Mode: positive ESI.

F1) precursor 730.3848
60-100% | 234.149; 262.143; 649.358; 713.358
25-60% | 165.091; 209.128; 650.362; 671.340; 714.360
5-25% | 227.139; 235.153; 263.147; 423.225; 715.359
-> C37H56N5O8S+; most likely C37H52N4O8S as [M+NH4]+. No structure assigned. RT 3.4 min.
Assigned peaks: 715.359: C36H53N5O8S+• | 713.358: C37H53N4O8S+ loss of NH3 | 262.143: C15H20NO3+ | 234.149: C14H20NO2+ | 227.139: C11H19N2O3+ | 209.128: C11H17N2O2+ | 165.091: C10H13O2+

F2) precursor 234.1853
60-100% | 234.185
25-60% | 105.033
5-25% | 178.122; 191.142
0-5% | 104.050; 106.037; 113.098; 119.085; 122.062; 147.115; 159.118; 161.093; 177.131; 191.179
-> C15H24NO+; most likely C15H23NO as [M+H]+. No structure assigned. Likely class: Benzene and substituted derivatives. RT 4.5 min.
Assigned peaks: 234.185: C15H24NO+ precursor | 191.179: C14H23+ loss of HNCO | 191.142: C13H19O+ loss of C2H5N | 178.122: C11H16NO+ loss of C4H8 | 119.085: C9H11+ loss of C6H13NO | 105.033: C7H5O+ loss of C8H19N | 104.050: C7H6N+ loss of C8H18O
Ranked candidates for C15H23NO [M+H]+: N,N-dibutylbenzamide, CCCCN(CCCC)C(=O)c1ccccc1 (51%) | something else (49%)

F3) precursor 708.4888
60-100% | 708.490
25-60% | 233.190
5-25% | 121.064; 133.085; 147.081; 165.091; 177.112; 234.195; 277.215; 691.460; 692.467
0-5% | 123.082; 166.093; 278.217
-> C36H70NO12+; most likely C36H66O12 as [M+NH4]+. No structure assigned. RT 5.4 min.
Assigned peaks: 708.490: C36H70NO12+ precursor | 691.460: C36H67O12+ loss of NH3 | 277.215: C18H29O2+ | 233.190: C16H25O+ | 177.112: C8H17O4+ | 165.091: C10H13O2+ | 147.081: C10H11O+ | 133.085: C6H13O3+ | 121.064: C8H9O+
Ranked candidates for C36H66O12 [M+NH4]+: Octoxynol-11, CC(C)(C)CC(C)(C)c1ccc(OCCOCCOCCOCCOCCOCCOCCOCCOCCOCCOCCO)cc1 (51%) | CCCCCCCCc1ccc(OCCOCCOCCOCCOCCOCCOCCOCCOCCOCCOCCO)cc1 (11%) | something else (38%)

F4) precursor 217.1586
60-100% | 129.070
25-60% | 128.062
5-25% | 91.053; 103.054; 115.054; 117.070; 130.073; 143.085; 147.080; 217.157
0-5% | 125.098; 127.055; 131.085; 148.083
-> The ion is C15H21O+. RT 6.7 min.
Assigned peaks: 217.157: C15H21O+ precursor | 147.080: C10H11O+ loss of C5H10 | 143.085: C11H11+ loss of C4H10O | 131.085: C10H11+ loss of C5H10O | 129.070: C10H9+ loss of C5H12O | 128.062: C10H8+• | 117.070: C9H9+ loss of C6H12O | 115.054: C9H7+ loss of C6H14O | 103.054: C8H7+ loss of C7H14O

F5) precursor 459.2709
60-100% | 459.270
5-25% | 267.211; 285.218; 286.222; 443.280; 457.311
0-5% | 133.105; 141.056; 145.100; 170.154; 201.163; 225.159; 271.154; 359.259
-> No annotation. RT 7.1 min.

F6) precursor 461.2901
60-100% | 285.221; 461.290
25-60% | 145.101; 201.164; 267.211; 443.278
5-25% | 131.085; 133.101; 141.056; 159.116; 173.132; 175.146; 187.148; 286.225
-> The ion is C27H41O6+. Likely class: Glycerolipids. RT 7.1 min.
Assigned peaks: 461.290: C27H41O6+ precursor | 443.278: C27H39O5+ loss of H2O | 285.221: C20H29O+ loss of C7H12O5 | 267.211: C20H27+ loss of C7H14O6 | 201.164: C15H21+ | 187.148: C14H19+ | 173.132: C13H17+ | 159.116: C12H15+ | 145.101: C11H13+ | 141.056: C7H9O3+ | 133.101: C10H13+ | 131.085: C10H11+

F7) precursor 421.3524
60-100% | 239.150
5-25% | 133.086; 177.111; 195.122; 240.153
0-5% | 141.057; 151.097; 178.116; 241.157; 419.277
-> C23H49O6+; most likely C23H48O6 as [M+H]+. No structure assigned. Likely class: Organooxygen compounds. RT 7.2 min.
Assigned peaks: 239.150: C10H23O6+ loss of C13H26 | 195.122: C8H19O5+ | 151.097: C6H15O4+
Ranked candidates for C23H48O6 [M+H]+: 2-[2-[2-[2-(2-tridecoxyethoxy)ethoxy]ethoxy]ethoxy]ethanol, CCCCCCCCCCCCCOCCOCCOCCOCCOCCO (46%) | CC(C)CC(C)CC(C)CC(C)COCCOCCOCCOCCOCCO (4%) | CC(C)CC(C)CCCC(C)CCOCCOCCOCCOCCOCCO (3%) | something else (47%)

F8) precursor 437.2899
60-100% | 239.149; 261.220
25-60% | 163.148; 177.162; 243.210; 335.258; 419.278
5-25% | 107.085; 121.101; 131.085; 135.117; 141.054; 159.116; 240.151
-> The ion is C25H41O6+. Likely class: Glycerolipids. RT 7.3 min.
Assigned peaks: 419.278: C25H39O5+ loss of H2O | 335.258: C21H35O3+ loss of C4H6O3 | 261.220: C18H29O+ loss of C7H12O5 | 243.210: C18H27+ loss of C7H14O6 | 239.149: C10H23O6+ loss of C15H18 | 163.148: C12H19+ | 159.116: C12H15+ | 141.054: C7H9O3+ | 135.117: C10H15+ | 131.085: C10H11+ | 121.101: C9H13+ | 107.085: C8H11+

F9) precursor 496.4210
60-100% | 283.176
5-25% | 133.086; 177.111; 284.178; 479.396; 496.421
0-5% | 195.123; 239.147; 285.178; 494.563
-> C26H58NO7+; most likely C26H54O7 as [M+NH4]+. No structure assigned. RT 7.7 min.
Assigned peaks: 496.421: C26H58NO7+ precursor | 479.396: C26H55O7+ loss of NH3 | 283.176: C12H27O7+
Ranked candidates for C26H54O7 [M+NH4]+: 3,6,9,12,15,18-Hexaoxadotriacontan-1-ol, CCCCCCCCCCCCCCOCCOCCOCCOCCOCCOCCO (28%) | CCCCCCCCCCCCC(C)OCCOCCOCCOCCOCCOCCO (in silico) (5%) | something else (67%)

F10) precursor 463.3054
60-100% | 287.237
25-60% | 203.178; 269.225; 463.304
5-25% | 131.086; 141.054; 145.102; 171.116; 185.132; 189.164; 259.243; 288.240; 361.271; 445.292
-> The ion is C27H43O6+. Likely class: Glycerolipids. RT 7.7 min.
Assigned peaks: 463.304: C27H43O6+ precursor | 445.292: C27H41O5+ loss of H2O | 361.271: C23H37O3+ loss of C4H6O3 | 287.237: C20H31O+ loss of C7H12O5 | 269.225: C20H29+ loss of C7H14O6 | 259.243: C19H31+ | 203.178: C15H23+ | 189.164: C14H21+ | 185.132: C14H17+ | 171.116: C13H15+ | 145.102: C11H13+ | 141.054: C7H9O3+ | 131.086: C10H11+

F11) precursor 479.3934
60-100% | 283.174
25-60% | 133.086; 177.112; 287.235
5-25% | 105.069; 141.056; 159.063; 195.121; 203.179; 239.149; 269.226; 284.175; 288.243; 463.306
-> The ion is C26H55O7+. Another ion of the same compound would help confirm this. RT 7.8 min.
Assigned peaks: 283.174: C12H27O7+ loss of C14H28 | 239.149: C10H23O6+ | 203.179: C15H23+ | 105.069: C8H9+

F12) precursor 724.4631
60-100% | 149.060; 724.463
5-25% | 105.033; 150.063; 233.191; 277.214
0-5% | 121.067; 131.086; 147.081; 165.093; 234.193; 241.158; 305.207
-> C39H66NO11+; most likely C39H62O11 as [M+NH4]+. No structure assigned. Likely class: Benzene and substituted derivatives. RT 7.8 min.
Assigned peaks: 724.463: C39H66NO11+ precursor | 277.214: C18H29O2+ | 233.191: C16H25O+ | 149.060: C9H9O2+ | 105.033: C7H5O+
Ranked candidates for C39H62O11 [M+NH4]+: CCCCCCCCc1ccc(OCCOCCOCCOCCOCCOCCOCCOCCOCCOC(=O)c2ccccc2)cc1 (43%) | CC(C)(C)CC(C)(C)c1ccc(OCCOCCOCCOCCOCCOCCOCCOCCOCCOC(=O)c2ccccc2)cc1 (in silico) (8%) | something else (49%)

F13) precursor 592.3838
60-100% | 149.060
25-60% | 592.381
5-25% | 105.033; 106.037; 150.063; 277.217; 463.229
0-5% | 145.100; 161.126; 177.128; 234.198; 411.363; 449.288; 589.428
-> C33H54NO8+; most likely C33H50O8 as [M+NH4]+. No structure assigned. RT 8.1 min.
Assigned peaks: 592.381: C33H54NO8+ precursor | 463.229: C25H35O8+ loss of C8H19N | 277.217: C18H29O2+ | 149.060: C9H9O2+ | 105.033: C7H5O+
Ranked candidates for C33H50O8 [M+NH4]+: CCCCCCCCc1ccc(OCCOCCOCCOCCOCCOCCOC(=O)c2ccccc2)cc1 (16%) | CC(C)(C)CC(C)(C)c1ccc(OCCOCCOCCOCCOCCOCCOC(=O)c2ccccc2)cc1 (in silico) (15%) | something else (69%)

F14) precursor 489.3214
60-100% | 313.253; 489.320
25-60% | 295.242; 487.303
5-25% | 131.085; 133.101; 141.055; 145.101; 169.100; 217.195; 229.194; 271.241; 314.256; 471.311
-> Tentative composition C29H45O6+. RT 8.2 min.
Assigned peaks: 489.320: C29H45O6+ precursor | 471.311: C29H43O5+ loss of H2O | 313.253: C22H33O+ loss of C7H12O5 | 295.242: C22H31+ loss of C7H14O6 | 271.241: C20H31+ | 229.194: C17H25+ | 217.195: C16H25+ | 169.100: C13H13+ | 145.101: C11H13+ | 141.055: C7H9O3+ | 133.101: C10H13+ | 131.085: C10H11+

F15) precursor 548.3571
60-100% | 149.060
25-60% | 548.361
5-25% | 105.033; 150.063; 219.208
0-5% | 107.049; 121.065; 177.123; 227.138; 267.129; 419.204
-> C31H50NO7+; most likely C31H46O7 as [M+NH4]+. No structure assigned. Likely class: Benzene and substituted derivatives. RT 8.2 min.
Assigned peaks: 548.361: C31H50NO7+ precursor | 419.204: C23H31O7+ loss of C8H19N | 149.060: C9H9O2+ | 121.065: C8H9O+ | 107.049: C7H7O+ | 105.033: C7H5O+
Ranked candidates for C31H46O7 [M+NH4]+: CC(C)(C)CC(C)(C)c1ccc(OCCOCCOCCOCCOCCOC(=O)c2ccccc2)cc1 (in silico) (16%) | CCCCCCCCc1ccc(OCCOCCOCCOCCOCCOC(=O)c2ccccc2)cc1 (14%) | something else (70%)

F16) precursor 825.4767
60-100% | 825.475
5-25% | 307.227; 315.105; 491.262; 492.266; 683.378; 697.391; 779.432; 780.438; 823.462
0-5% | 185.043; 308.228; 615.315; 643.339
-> Unassigned. RT 8.3 min.

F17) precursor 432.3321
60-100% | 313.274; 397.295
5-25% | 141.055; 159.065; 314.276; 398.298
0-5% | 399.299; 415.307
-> The ion is C23H46NO6+. Likely class: Glycerolipids. RT 8.3 min.
Assigned peaks: 397.295: C23H41O5+ loss of H2O + NH3 | 313.274: C19H37O3+ loss of C4H9NO3 | 159.065: C7H11O4+ | 141.055: C7H9O3+

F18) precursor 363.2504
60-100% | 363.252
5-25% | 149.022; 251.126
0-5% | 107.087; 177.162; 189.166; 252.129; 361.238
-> C20H36NaO4+; most likely C20H36O4 as [M+Na]+. No structure assigned. Likely class: Fatty Acyls. RT 9.3 min.
Assigned peaks: 363.252: C20H36NaO4+ precursor | 251.126: C12H20NaO4+ loss of C8H16 | 149.022: C6H6NaO3+
Ranked candidates for C20H36O4 [M+Na]+: Bis(2-ethylhexyl), CCCCC(CC)COC(=O)C=CC(=O)OCC(CC)CCCC (25%) | 2-Butenedioic acid (2Z)-, dioctyl ester, CCCCCCCCOC(=O)C=CC(=O)OCCCCCCCC (11%) | bis(6-methylheptyl) (Z)-but-2-enedioate, CC(C)CCCCCOC(=O)C=CC(=O)OCCCCCC(C)C (9%) | bis(3-methylheptyl) but-2-enedioate, CCCCC(C)CCOC(=O)C=CC(=O)OCCC(C)CCCC (5%) | bis(2,4,4-trimethylpentyl) (E)-but-2-enedioate, CC(COC(=O)C=CC(=O)OCC(C)CC(C)(C)C)CC(C)(C)C (4%) | something else (46%)

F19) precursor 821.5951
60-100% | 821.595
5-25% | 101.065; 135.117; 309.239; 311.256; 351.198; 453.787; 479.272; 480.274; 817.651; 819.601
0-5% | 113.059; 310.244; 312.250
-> Unassigned. RT 9.3 min.

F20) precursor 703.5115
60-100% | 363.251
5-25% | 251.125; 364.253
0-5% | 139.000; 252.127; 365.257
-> C40H72NaO8+; most likely C20H36O4 as [2M+Na]+. No structure assigned. Likely class: Fatty Acyls. Another ion of the same compound would help confirm this. RT 9.3 min.
Assigned peaks: 251.125: C12H20NaO4+

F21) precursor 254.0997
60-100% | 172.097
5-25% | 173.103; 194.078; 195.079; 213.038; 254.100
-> C10H17NNaO5+; most likely C10H17NO5 as [M+Na]+. No structure assigned. RT 10.2 min.
Assigned peaks: 254.100: C10H17NNaO5+ precursor | 194.078: C8H13NNaO3+ loss of C2H4O2 | 172.097: C8H14NO3+ loss of C2H3NaO2
Ranked candidates for C10H17NO5 [M+Na]+: 2-[acetyl(2-acetyloxyethyl)amino]ethyl acetate, CC(=O)OCCN(CCOC(C)=O)C(C)=O (42%) | (2-acetamido-3-acetyloxybutyl) acetate, CC(=O)NC(COC(C)=O)C(C)OC(C)=O (4%) | CC(=O)OCC(COC(C)=O)N(C)C(C)=O (in silico) (3%) | something else (51%)

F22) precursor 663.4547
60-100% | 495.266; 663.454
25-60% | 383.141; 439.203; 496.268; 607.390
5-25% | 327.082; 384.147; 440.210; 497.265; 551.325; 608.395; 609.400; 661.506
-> Level 2: Tris(2,4-di-tert-butylphenyl)phosphate | C42H63O4P | [M+H]+ | CC(C)(C)c1cc(C(C)(C)C)ccc1OP(=O)(Oc1ccc(C(C)(C)C)cc1C(C)(C)C)Oc1ccc(C(C)(C)C)cc1C(C)(C)C A positional isomer or stereoisomer could give the same spectrum. RT 11.2 min.
Assigned peaks: 663.454: C42H64O4P+ precursor | 607.390: C38H56O4P+ loss of C4H8 | 551.325: C34H48O4P+ loss of C8H16 | 495.266: C30H40O4P+ loss of C12H24 | 440.210: C26H33O4P+• | 439.203: C26H32O4P+ | 383.141: C22H24O4P+

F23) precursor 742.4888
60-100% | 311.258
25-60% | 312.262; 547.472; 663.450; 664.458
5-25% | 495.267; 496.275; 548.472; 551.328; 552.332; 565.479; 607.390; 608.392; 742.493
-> Not annotated. RT 11.4 min.

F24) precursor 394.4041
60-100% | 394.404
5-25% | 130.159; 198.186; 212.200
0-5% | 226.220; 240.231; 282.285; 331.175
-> C26H52NO+; most likely C26H51NO as [M+H]+. No structure assigned. Likely class: Fatty Acyls. RT 11.5 min.
Assigned peaks: 394.404: C26H52NO+ precursor | 240.231: C15H30NO+ loss of C11H22 | 212.200: C13H26NO+ loss of C13H26 | 198.186: C12H24NO+ loss of C14H28 | 130.159: C8H20N+
Ranked candidates for C26H51NO [M+H]+: N-octyloctadec-9-enamide, CCCCCCCCC=CCCCCCCCC(=O)NCCCCCCCC (47%) | N,N-dibutyloctadec-9-enamide, CCCCCCCCC=CCCCCCCCC(=O)N(CCCC)CCCC (14%) | something else (39%)

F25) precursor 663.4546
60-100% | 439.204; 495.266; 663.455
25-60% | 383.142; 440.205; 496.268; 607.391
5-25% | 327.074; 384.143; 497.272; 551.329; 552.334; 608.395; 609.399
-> Putatively Tris(2,4-di-tert-butylphenyl)phosphate (C42H63O4P, [M+H]+): c1cc(OP(=O)(Oc2ccc(C(C)(C)C)cc2C(C)(C)C)Oc2ccc(C(C)(C)C)cc2C(C)(C)C)c(C(C)(C)C)cc1C(C)(C)C. RT 11.7 min.
Assigned peaks: 663.455: C42H64O4P+ precursor | 607.391: C38H56O4P+ loss of C4H8 | 551.329: C34H48O4P+ loss of C8H16 | 495.266: C30H40O4P+ loss of C12H24 | 439.204: C26H32O4P+ | 383.142: C22H24O4P+

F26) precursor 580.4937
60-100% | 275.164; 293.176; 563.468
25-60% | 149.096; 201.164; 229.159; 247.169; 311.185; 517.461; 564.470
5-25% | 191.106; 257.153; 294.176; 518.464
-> C35H66NO5+; most likely C35H62O5 as [M+NH4]+. No structure assigned. RT 12.4 min.
Assigned peaks: 563.468: C35H63O5+ loss of NH3 | 517.461: C34H61O3+ loss of CH5NO2 | 311.185: C17H27O5+ | 293.176: C17H25O4+ | 275.164: C17H23O3+ | 257.153: C17H21O2+ | 247.169: C16H23O2+ | 229.159: C16H21O+ | 201.164: C15H21+ | 191.106: C12H15O2+ | 149.096: C10H13O+

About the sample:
Organism: Cyanobacteria
Instrument: maXis
Title: Cyanobacteria Plate 32 33 34
Accession: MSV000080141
